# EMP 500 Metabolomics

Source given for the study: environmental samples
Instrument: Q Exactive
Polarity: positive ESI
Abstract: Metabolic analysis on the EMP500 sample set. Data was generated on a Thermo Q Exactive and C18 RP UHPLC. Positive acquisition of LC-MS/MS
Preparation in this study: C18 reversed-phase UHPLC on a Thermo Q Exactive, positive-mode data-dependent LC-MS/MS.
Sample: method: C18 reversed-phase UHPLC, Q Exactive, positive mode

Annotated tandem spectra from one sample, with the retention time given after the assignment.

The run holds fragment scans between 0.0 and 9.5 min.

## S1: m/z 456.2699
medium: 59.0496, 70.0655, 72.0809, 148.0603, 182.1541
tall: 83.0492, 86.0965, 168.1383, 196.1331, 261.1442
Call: Likely formula C22H37N3O7 ([M+H]+, ion C22H38N3O7+). Estimated probability 0.95. Eluted at 3.0 min.
Peak assignments: 59.0496 C3H7O+; 70.0655 C4H8N+; 72.0809 C4H10N+; 83.0492 C5H7O+; 86.0965 C5H12N+; 148.0603 C5H10NO4+; 168.1383 C10H18NO+; 182.1541 C11H20NO+; 196.1331 C11H18NO2+; 261.1442 C11H21N2O5+ (loss of C11H17NO2)

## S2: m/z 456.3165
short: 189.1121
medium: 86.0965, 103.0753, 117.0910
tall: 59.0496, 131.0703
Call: Likely formula C21H42O9 ([M+NH4]+, ion C21H46NO9+). Class: Organooxygen compounds. Estimated probability 0.98. Eluted at 3.0 min.
Chance of each structure for C21H42O9 [M+NH4]+: CC(O)COC(C)COC(C)COC(C)COC(C)COC(C)COC(C)C(=O)O (in silico), p=0.15; CC(O)COC(C)COC(C)COC(C)COC(C)COC(C)COCCC(=O)O, p=0.05; something else, p=0.80
Peak assignments: 59.0496 C3H7O+; 103.0753 C5H11O2+; 117.0910 C6H13O2+; 131.0703 C6H11O3+; 189.1121 C9H17O4+

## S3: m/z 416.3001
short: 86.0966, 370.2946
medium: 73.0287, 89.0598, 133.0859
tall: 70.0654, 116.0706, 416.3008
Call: Likely formula C22H41NO6 ([M+H]+, ion C22H42NO6+). Estimated probability 0.71. Eluted at 3.2 min.
Peak assignments: 70.0654 C4H8N+; 73.0287 C3H5O2+; 86.0966 C5H12N+; 116.0706 C5H10NO2+; 370.2946 C21H40NO4+ (loss of CH2O2); 416.3008 C22H42NO6+ precursor

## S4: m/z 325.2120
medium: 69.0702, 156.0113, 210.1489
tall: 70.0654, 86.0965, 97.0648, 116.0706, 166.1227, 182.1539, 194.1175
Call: Likely formula C17H28N2O4 ([M+H]+, ion C17H29N2O4+). Class: Carboxylic acids and derivatives. Estimated probability 1.00. Eluted at 2.9 min.
Peak assignments: 69.0702 C5H9+; 70.0654 C4H8N+; 86.0965 C5H12N+; 97.0648 C6H9O+; 116.0706 C5H10NO2+; 166.1227 C10H16NO+ (loss of C7H13NO3); 182.1539 C11H20NO+ (loss of C6H9NO3); 194.1175 C11H16NO2+ (loss of C6H13NO2); 210.1489 C12H20NO2+ (loss of C5H9NO2)

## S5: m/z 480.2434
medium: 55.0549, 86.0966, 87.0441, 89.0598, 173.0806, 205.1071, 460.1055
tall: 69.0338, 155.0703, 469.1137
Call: The ion is C21H38NO11+. Class: Carboxylic acids and derivatives. Estimated probability 0.99. Eluted at 3.4 min.
Peak assignments: 55.0549 C4H7+; 69.0338 C4H5O+; 87.0441 C4H7O2+; 89.0598 C4H9O2+; 155.0703 C8H11O3+; 173.0806 C8H13O4+; 205.1071 C9H17O5+

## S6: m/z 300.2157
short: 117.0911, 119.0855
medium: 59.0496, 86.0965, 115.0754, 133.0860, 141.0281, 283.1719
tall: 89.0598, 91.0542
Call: Likely formula C16H26O4 ([M+NH4]+, ion C16H30NO4+). Estimated probability 0.90. Eluted at 3.4 min.
Peak assignments: 59.0496 C3H7O+; 91.0542 C7H7+; 115.0754 C6H11O2+ (loss of C10H19NO2); 117.0911 C6H13O2+ (loss of C10H17NO2); 119.0855 C9H11+ (loss of C7H19NO4)

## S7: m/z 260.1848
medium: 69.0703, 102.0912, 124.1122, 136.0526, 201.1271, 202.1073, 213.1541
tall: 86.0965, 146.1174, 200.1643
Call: The ion is C13H26NO4+. Class: Carboxylic acids and derivatives. Estimated probability 0.99. Eluted at 3.3 min.
Peak assignments: 69.0703 C5H9+ (loss of C8H17NO4); 86.0965 C5H12N+ (loss of C8H14O4); 102.0912 C5H12NO+ (loss of C8H14O3); 124.1122 C8H14N+ (loss of C5H12O4); 136.0526 C8H8O2+•; 146.1174 C7H16NO2+ (loss of C6H10O2); 200.1643 C11H22NO2+ (loss of C2H4O2); 202.1073 C9H16NO4+ (loss of C4H10)

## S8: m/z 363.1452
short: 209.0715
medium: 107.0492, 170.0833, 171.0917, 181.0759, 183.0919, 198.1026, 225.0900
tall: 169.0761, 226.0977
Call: The ion is C20H19N4O3+. Estimated probability 0.91. Eluted at 3.1 min.
Peak assignments: 107.0492 C7H7O+; 169.0761 C11H9N2+ (loss of C9H10N2O3); 171.0917 C11H11N2+ (loss of C9H8N2O3); 181.0759 C12H9N2+ (loss of C8H10N2O3); 183.0919 C12H11N2+ (loss of C8H8N2O3); 198.1026 C12H12N3+ (loss of C8H7NO3); 209.0715 C13H9N2O+ (loss of C7H10N2O2); 226.0977 C13H12N3O+ (loss of C7H7NO2)

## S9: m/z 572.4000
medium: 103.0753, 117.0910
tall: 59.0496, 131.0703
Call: Likely formula C27H54O11 ([M+NH4]+, ion C27H58NO11+). Estimated probability 0.99. Eluted at 3.5 min.
Chance of each structure for C27H54O11 [M+NH4]+: CC(O)COC(C)COC(C)COC(C)COC(C)COC(C)COC(C)COC(C)COC(C)C(=O)O (in silico), p=0.10; CC(O)COC(C)COC(C)COC(C)C(=O)OC(C)COC(C)COC(C)COC(C)COC(C)CO, p=0.08; CC(O)COC(C)COC(C)COC(C)COC(C)COC(C)COC(C)COC(C)COCCC(=O)O, p=0.07; something else, p=0.75
Peak assignments: 59.0496 C3H7O+; 103.0753 C5H11O2+; 117.0910 C6H13O2+; 131.0703 C6H11O3+

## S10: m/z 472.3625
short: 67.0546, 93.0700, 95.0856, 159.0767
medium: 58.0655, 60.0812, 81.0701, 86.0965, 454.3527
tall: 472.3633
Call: Formula only (level 4): C26H49NO6, [M+H]+. Eluted at 3.3 min.
Peak assignments: 58.0655 C3H8N+; 60.0812 C3H10N+; 67.0546 C5H7+; 81.0701 C6H9+; 86.0965 C5H12N+; 93.0700 C7H9+; 95.0856 C7H11+; 454.3527 C26H48NO5+ (loss of H2O); 472.3633 C26H50NO6+ precursor

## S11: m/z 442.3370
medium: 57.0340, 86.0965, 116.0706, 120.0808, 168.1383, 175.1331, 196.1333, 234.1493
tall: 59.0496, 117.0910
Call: The ion is C21H48NO8+. Class: Organooxygen compounds. Estimated probability 1.00. Eluted at 3.0 min.
Peak assignments: 57.0340 C3H5O+; 59.0496 C3H7O+; 117.0910 C6H13O2+; 168.1383 C10H18NO+; 175.1331 C9H19O3+; 196.1333 C11H18NO2+; 234.1493 C14H20NO2+

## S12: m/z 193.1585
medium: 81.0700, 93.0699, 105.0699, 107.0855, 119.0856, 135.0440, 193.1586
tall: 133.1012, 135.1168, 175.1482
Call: Likely formula C13H20O ([M+H]+, ion C13H21O+). Estimated probability 0.78. Eluted at 2.9 min.
Chance of each structure for C13H20O [M+H]+: 1-(3-methyl-6-prop-1-en-2-ylcyclohex-2-en-1-yl)propan-2-one, C=C(C)C1CCC(C)=CC1CC(C)=O, p=0.09; CC(=O)CCC1=C(C)C=CCC1(C)C, p=0.08; something else, p=0.83
Peak assignments: 81.0700 C6H9+ (loss of C7H12O); 93.0699 C7H9+ (loss of C6H12O); 105.0699 C8H9+ (loss of C5H12O); 107.0855 C8H11+ (loss of C5H10O); 119.0856 C9H11+ (loss of C4H10O); 133.1012 C10H13+ (loss of C3H8O); 135.1168 C10H15+ (loss of C3H6O); 175.1482 C13H19+ (loss of H2O); 193.1586 C13H21O+ precursor

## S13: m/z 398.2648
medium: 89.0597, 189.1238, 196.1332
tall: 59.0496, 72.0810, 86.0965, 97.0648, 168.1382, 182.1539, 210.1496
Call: Likely formula C20H35N3O5 ([M+H]+, ion C20H36N3O5+). Estimated probability 0.95. Eluted at 3.1 min.
Peak assignments: 59.0496 C3H7O+; 72.0810 C4H10N+; 86.0965 C5H12N+; 97.0648 C6H9O+; 168.1382 C10H18NO+; 182.1539 C11H20NO+; 189.1238 C8H17N2O3+; 196.1332 C11H18NO2+; 210.1496 C12H20NO2+ (loss of C8H16N2O3)

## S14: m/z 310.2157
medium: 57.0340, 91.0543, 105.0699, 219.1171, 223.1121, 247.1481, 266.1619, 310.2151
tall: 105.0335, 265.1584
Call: The ion is C21H28NO+. Class: Benzene and substituted derivatives. Estimated probability 1.00. Eluted at 3.1 min.
Peak assignments: 57.0340 C3H5O+; 91.0543 C7H7+; 105.0335 C7H5O+; 105.0699 C8H9+; 223.1121 C16H15O+ (loss of C5H13N); 247.1481 C19H19+ (loss of C2H9NO); 265.1584 C19H21O+ (loss of C2H7N); 310.2151 C21H28NO+ precursor

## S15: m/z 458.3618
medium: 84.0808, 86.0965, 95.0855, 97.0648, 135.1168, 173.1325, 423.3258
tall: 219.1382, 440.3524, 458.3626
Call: The ion is C29H48NO3+. Estimated probability 1.00. Eluted at 3.3 min.
Peak assignments: 95.0855 C7H11+; 97.0648 C6H9O+; 135.1168 C10H15+; 173.1325 C13H17+; 219.1382 C14H19O2+; 423.3258 C29H43O2+ (loss of H2O + NH3); 440.3524 C29H46NO2+ (loss of H2O); 458.3626 C29H48NO3+ precursor

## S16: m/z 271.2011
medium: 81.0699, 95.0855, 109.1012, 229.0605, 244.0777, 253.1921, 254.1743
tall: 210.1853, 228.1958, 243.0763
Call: Likely formula C14H26N2O3 ([M+H]+, ion C14H27N2O3+). Estimated probability 0.92. Eluted at 2.9 min.
Peak assignments: 81.0699 C6H9+ (loss of C8H18N2O3); 95.0855 C7H11+ (loss of C7H16N2O3); 109.1012 C8H13+ (loss of C6H14N2O3); 210.1853 C13H24NO+ (loss of CH3NO2); 228.1958 C13H26NO2+ (loss of HNCO); 253.1921 C14H25N2O2+ (loss of H2O); 254.1743 C14H24NO3+ (loss of NH3)

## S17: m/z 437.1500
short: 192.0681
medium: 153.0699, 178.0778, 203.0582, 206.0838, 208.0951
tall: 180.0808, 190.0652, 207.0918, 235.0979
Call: [M+H]+ of Losartan carboxylic acid (C22H21ClN6O2); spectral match. CCCCc1nc(Cl)c(C(=O)O)n1Cc1ccc(-c2ccccc2-c2nn[nH]n2)cc1. Class: Benzenoids / Benzene and substituted derivatives. Eluted at 3.4 min.
Peak assignments: 153.0699 C12H9+; 180.0808 C13H10N+; 190.0652 C14H8N+; 203.0582 C8H12ClN2O2+ from *n1c(CCCC)nc(Cl)c1C(=O)O; 206.0838 C14H10N2+•; 207.0918 C14H11N2+; 235.0979 C14H11N4+ from *Cc1ccc(-c2ccccc2-c2nn[nH]n2)cc1

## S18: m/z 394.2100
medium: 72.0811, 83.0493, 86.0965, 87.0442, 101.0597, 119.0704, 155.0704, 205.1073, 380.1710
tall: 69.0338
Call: The ion is C17H32NO9+. Class: Carboxylic acids and derivatives. Estimated probability 0.97. Eluted at 3.1 min.
Peak assignments: 69.0338 C4H5O+; 83.0493 C5H7O+; 87.0442 C4H7O2+; 101.0597 C5H9O2+; 119.0704 C5H11O3+; 155.0704 C8H11O3+; 205.1073 C9H17O5+ (loss of C8H15NO4)

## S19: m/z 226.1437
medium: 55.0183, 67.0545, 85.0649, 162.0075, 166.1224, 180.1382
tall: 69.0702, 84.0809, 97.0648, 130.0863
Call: Likely formula C12H19NO3 ([M+H]+, ion C12H20NO3+). Class: Carboxylic acids and derivatives. Estimated probability 0.85. Eluted at 2.8 min.
Peak assignments: 55.0183 C3H3O+ (loss of C9H17NO2); 67.0545 C5H7+ (loss of C7H13NO3); 69.0702 C5H9+ (loss of C7H11NO3); 84.0809 C5H10N+ (loss of C7H10O3); 85.0649 C5H9O+ (loss of C7H11NO2); 97.0648 C6H9O+ (loss of C6H11NO2); 130.0863 C6H12NO2+ (loss of C6H8O); 166.1224 C10H16NO+ (loss of C2H4O2); 180.1382 C11H18NO+ (loss of CH2O2)

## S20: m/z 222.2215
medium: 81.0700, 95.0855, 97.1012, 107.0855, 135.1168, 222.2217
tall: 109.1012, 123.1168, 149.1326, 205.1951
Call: The ion is C15H28N+. Estimated probability 1.00. Eluted at 3.0 min.
Peak assignments: 81.0700 C6H9+ (loss of C9H19N); 95.0855 C7H11+ (loss of C8H17N); 97.1012 C7H13+ (loss of C8H15N); 107.0855 C8H11+ (loss of C7H17N); 109.1012 C8H13+ (loss of C7H15N); 123.1168 C9H15+ (loss of C6H13N); 135.1168 C10H15+ (loss of C5H13N); 149.1326 C11H17+ (loss of C4H11N); 205.1951 C15H25+ (loss of NH3); 222.2217 C15H28N+ precursor

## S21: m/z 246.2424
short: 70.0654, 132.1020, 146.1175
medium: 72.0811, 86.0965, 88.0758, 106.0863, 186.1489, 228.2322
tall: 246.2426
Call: The ion is C14H32NO2+. Estimated probability 1.00. Eluted at 3.0 min.
Peak assignments: 228.2322 C14H30NO+ (loss of H2O); 246.2426 C14H32NO2+ precursor

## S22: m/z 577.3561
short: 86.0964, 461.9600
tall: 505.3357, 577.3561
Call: Likely formula C27H54O11 ([M+Na]+, ion C27H54NaO11+). Another ion of the same compound would help confirm this. Estimated probability 0.92. Eluted at 3.5 min.

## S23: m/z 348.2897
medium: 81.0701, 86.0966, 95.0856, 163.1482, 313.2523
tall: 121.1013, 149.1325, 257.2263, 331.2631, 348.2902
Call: The ion is C22H38NO2+. Class: Steroids and steroid derivatives. Estimated probability 1.00. Eluted at 2.9 min.
Peak assignments: 81.0701 C6H9+; 86.0966 C5H12N+; 95.0856 C7H11+; 121.1013 C9H13+; 149.1325 C11H17+ (loss of C11H21NO2); 163.1482 C12H19+ (loss of C10H19NO2); 257.2263 C19H29+ (loss of C3H9NO2); 313.2523 C22H33O+ (loss of H2O + NH3); 331.2631 C22H35O2+ (loss of NH3); 348.2902 C22H38NO2+ precursor

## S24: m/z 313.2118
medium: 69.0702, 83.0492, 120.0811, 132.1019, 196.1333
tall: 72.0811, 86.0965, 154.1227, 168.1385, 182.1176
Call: Likely formula C16H28N2O4 ([M+H]+, ion C16H29N2O4+). Class: Carboxylic acids and derivatives. Estimated probability 0.99. Eluted at 2.9 min.
Peak assignments: 69.0702 C5H9+; 72.0811 C4H10N+; 83.0492 C5H7O+; 86.0965 C5H12N+; 120.0811 C8H10N+ (loss of C8H19NO4); 132.1019 C6H14NO2+ (loss of C10H15NO2); 154.1227 C9H16NO+ (loss of C7H13NO3); 168.1385 C10H18NO+ (loss of C6H11NO3); 182.1176 C10H16NO2+ (loss of C6H13NO2); 196.1333 C11H18NO2+ (loss of C5H11NO2)

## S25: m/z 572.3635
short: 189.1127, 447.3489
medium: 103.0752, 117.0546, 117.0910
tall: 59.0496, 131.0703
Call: Likely formula C26H50O12 ([M+NH4]+, ion C26H54NO12+). Estimated probability 0.98. Eluted at 3.4 min.
Peak assignments: 59.0496 C3H7O+; 103.0752 C5H11O2+; 117.0546 C5H9O3+; 117.0910 C6H13O2+; 131.0703 C6H11O3+; 189.1127 C9H17O4+

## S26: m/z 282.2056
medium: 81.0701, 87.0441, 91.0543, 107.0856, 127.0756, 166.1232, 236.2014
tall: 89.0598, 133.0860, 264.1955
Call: The ion is C16H28NO3+. Estimated probability 0.99. Eluted at 3.5 min.
Peak assignments: 81.0701 C6H9+; 87.0441 C4H7O2+ (loss of C12H21NO); 91.0543 C7H7+ (loss of C9H21NO3); 107.0856 C8H11+ (loss of C8H17NO3); 127.0756 C7H11O2+ (loss of C9H17NO); 166.1232 C10H16NO+ (loss of C6H12O2); 236.2014 C15H26NO+ (loss of CH2O2); 264.1955 C16H26NO2+ (loss of H2O)

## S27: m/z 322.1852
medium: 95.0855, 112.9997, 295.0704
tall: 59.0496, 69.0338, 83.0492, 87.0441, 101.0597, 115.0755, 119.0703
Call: Likely formula C14H24O7 ([M+NH4]+, ion C14H28NO7+). Class: Carboxylic acids and derivatives. Estimated probability 0.96. Eluted at 3.0 min.
Chance of each structure for C14H24O7 [M+NH4]+: COC(=O)CC(C)OC(=O)CC(C)OC(=O)CC(C)OC, p=0.14; CCC(CC(=O)OC(C)CC(=O)OC)OC(=O)CC(C)O (in silico), p=0.03; something else, p=0.83
Peak assignments: 59.0496 C3H7O+; 69.0338 C4H5O+; 83.0492 C5H7O+; 87.0441 C4H7O2+; 95.0855 C7H11+; 101.0597 C5H9O2+; 115.0755 C6H11O2+; 119.0703 C5H11O3+

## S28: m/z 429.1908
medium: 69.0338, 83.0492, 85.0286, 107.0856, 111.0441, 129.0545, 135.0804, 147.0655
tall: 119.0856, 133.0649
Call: The ion is C24H29O7+. Estimated probability 0.94. Eluted at 3.5 min.
Peak assignments: 69.0338 C4H5O+; 83.0492 C5H7O+; 85.0286 C4H5O2+; 107.0856 C8H11+; 111.0441 C6H7O2+; 119.0856 C9H11+; 129.0545 C6H9O3+; 133.0649 C9H9O+; 135.0804 C9H11O+; 147.0655 C6H11O4+

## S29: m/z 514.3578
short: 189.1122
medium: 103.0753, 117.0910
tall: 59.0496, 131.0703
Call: Likely formula C24H48O10 ([M+NH4]+, ion C24H52NO10+). Estimated probability 0.98. Eluted at 3.3 min.
Chance of each structure for C24H48O10 [M+NH4]+: CC(O)COC(C)COC(C)COC(C)COC(C)COC(C)COC(C)COC(C)C(=O)O (in silico), p=0.16; CC(O)COC(C)COC(C)COC(C)C(=O)OC(C)COC(C)COC(C)COC(C)CO, p=0.08; CC(O)COC(C)COC(C)COC(C)COC(C)COC(C)COC(C)COCCC(=O)O, p=0.04; something else, p=0.72
Peak assignments: 59.0496 C3H7O+; 103.0753 C5H11O2+; 117.0910 C6H13O2+; 131.0703 C6H11O3+; 189.1122 C9H17O4+

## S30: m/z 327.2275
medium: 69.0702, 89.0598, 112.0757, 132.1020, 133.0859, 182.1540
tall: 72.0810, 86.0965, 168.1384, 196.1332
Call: Likely formula C17H30N2O4 ([M+H]+, ion C17H31N2O4+). Class: Carboxylic acids and derivatives. Estimated probability 0.95. Eluted at 3.1 min.
Peak assignments: 69.0702 C5H9+; 72.0810 C4H10N+; 86.0965 C5H12N+; 112.0757 C6H10NO+; 132.1020 C6H14NO2+ (loss of C11H17NO2); 168.1384 C10H18NO+ (loss of C7H13NO3); 182.1540 C11H20NO+ (loss of C6H11NO3); 196.1332 C11H18NO2+ (loss of C6H13NO2)

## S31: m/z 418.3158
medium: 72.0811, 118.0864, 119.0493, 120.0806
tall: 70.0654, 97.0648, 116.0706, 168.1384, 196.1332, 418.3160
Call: Best ion formula, uncertain: C22H44NO6+. Estimated probability 0.51. Eluted at 3.1 min.
Peak assignments: 70.0654 C4H8N+; 72.0811 C4H10N+; 97.0648 C6H9O+; 116.0706 C5H10NO2+; 118.0864 C5H12NO2+; 119.0493 C8H7O+; 120.0806 C8H10N+; 168.1384 C10H18NO+; 196.1332 C11H18NO2+; 418.3160 C22H44NO6+ precursor

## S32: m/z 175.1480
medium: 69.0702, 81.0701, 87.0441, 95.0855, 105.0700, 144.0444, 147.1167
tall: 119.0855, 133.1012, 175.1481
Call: The ion is C13H19+. Estimated probability 1.00. Eluted at 2.9 min.
Peak assignments: 69.0702 C5H9+ (loss of C8H10); 81.0701 C6H9+ (loss of C7H10); 95.0855 C7H11+ (loss of C6H8); 105.0700 C8H9+ (loss of C5H10); 119.0855 C9H11+ (loss of C4H8); 133.1012 C10H13+ (loss of C3H6); 147.1167 C11H15+ (loss of C2H4); 175.1481 C13H19+ precursor

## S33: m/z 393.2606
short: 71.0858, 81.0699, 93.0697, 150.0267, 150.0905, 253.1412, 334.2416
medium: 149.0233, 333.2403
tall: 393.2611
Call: Likely formula C21H38O5 ([M+Na]+, ion C21H38NaO5+). Estimated probability 0.97. Eluted at 3.6 min.
Chance of each structure for C21H38O5 [M+Na]+: 1,4r-diacetoxy-2r-hydroxy-n-heptadeca-16-ene, C=CCCCCCCCCCCCC(CC(O)COC(C)=O)OC(C)=O, p=0.05; [(2R,4R)-2-acetyloxy-1-hydroxyheptadec-16-en-4-yl] acetate, C=CCCCCCCCCCCCC(CC(CO)OC(C)=O)OC(C)=O, p=0.03; something else, p=0.92
Peak assignments: 71.0858 C5H11+; 81.0699 C6H9+; 93.0697 C7H9+; 253.1412 C12H22NaO4+ (loss of C9H16O); 333.2403 C19H34NaO3+ (loss of C2H4O2); 393.2611 C21H38NaO5+ precursor

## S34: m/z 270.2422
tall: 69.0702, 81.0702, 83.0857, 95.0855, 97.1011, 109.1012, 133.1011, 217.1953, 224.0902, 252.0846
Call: The ion is C16H32NO2+. Estimated probability 0.99. Eluted at 3.0 min.
Peak assignments: 69.0702 C5H9+; 81.0702 C6H9+ (loss of C10H23NO2); 83.0857 C6H11+ (loss of C10H21NO2); 95.0855 C7H11+ (loss of C9H21NO2); 97.1011 C7H13+ (loss of C9H19NO2); 109.1012 C8H13+ (loss of C8H19NO2); 133.1011 C10H13+ (loss of C6H19NO2); 217.1953 C16H25+ (loss of 2 H2O + NH3)

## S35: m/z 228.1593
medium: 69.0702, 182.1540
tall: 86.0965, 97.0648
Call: Likely formula C12H21NO3 ([M+H]+, ion C12H22NO3+). Class: Carboxylic acids and derivatives. Estimated probability 0.92. Eluted at 3.0 min.
Chance of each structure for C12H21NO3 [M+H]+: 2-(cyclopentanecarbonylamino)-4-methylpentanoic acid, CC(C)CC(NC(=O)C1CCCC1)C(=O)O, p=0.07; 2-(hex-5-enoylamino)-3-methylpentanoic acid, C=CCCCC(=O)NC(C(=O)O)C(C)CC (in silico), p=0.05; CC(C)CC(NC(=O)C1CC1(C)C)C(=O)O, p=0.04; 2-(hex-2-enoylamino)-4-methylpentanoic acid, CCCC=CC(=O)NC(CC(C)C)C(=O)O (in silico), p=0.03; CC=C(C)CC(=O)NC(C(=O)O)C(C)CC (in silico), p=0.03; something else, p=0.78
Peak assignments: 69.0702 C5H9+ (loss of C7H13NO3); 86.0965 C5H12N+ (loss of C7H10O3); 97.0648 C6H9O+ (loss of C6H13NO2); 182.1540 C11H20NO+ (loss of CH2O2)

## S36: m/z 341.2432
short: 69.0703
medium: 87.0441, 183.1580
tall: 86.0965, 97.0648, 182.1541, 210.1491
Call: Likely formula C18H32N2O4 ([M+H]+, ion C18H33N2O4+). Class: Carboxylic acids and derivatives. Estimated probability 0.92. Eluted at 3.4 min.
Peak assignments: 69.0703 C5H9+; 86.0965 C5H12N+; 87.0441 C4H7O2+; 97.0648 C6H9O+; 182.1541 C11H20NO+ (loss of C7H13NO3); 210.1491 C12H20NO2+ (loss of C6H13NO2)

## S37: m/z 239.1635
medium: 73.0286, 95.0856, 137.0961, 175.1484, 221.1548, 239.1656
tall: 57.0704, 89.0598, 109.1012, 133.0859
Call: The ion is C14H23O3+. Estimated probability 1.00. Eluted at 3.6 min.
Peak assignments: 57.0704 C4H9+ (loss of C10H14O3); 73.0286 C3H5O2+ (loss of C11H18O); 95.0856 C7H11+ (loss of C7H12O3); 109.1012 C8H13+ (loss of C6H10O3); 137.0961 C9H13O+ (loss of C5H10O2); 175.1484 C13H19+ (loss of CH2O2 + H2O); 221.1548 C14H21O2+ (loss of H2O); 239.1656 C14H23O3+ precursor
